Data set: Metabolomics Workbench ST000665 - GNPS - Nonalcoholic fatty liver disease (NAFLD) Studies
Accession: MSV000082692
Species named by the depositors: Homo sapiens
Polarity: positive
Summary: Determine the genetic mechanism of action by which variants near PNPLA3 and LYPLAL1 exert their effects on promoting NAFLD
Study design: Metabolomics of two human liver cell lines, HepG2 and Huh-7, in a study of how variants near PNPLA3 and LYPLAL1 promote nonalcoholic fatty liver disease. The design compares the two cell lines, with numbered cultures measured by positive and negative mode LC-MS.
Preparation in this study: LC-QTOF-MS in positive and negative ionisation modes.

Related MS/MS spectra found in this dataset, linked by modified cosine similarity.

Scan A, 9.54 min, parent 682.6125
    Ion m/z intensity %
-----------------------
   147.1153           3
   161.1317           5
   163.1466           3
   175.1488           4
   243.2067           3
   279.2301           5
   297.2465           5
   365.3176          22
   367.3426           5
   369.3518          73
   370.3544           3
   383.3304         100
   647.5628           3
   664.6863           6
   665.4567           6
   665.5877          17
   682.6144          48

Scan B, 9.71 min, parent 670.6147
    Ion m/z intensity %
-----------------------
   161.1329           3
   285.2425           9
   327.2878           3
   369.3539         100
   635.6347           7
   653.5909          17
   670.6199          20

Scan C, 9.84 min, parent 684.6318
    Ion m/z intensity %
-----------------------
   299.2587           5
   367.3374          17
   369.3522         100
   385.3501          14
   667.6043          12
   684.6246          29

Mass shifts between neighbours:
C vs B: delta m/z 14.0171, +CH2
C vs A: delta m/z 2.0192, +H2

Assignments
C: [M+NH4]+ of CE 18:1;O, C45H78O3.
B: C44H80NO3+ fits the precursor and fragments; [M+NH4]+ of C44H76O3. Structure not assigned.
A: [M+NH4]+ of CE 18:2;O, C45H76O3.
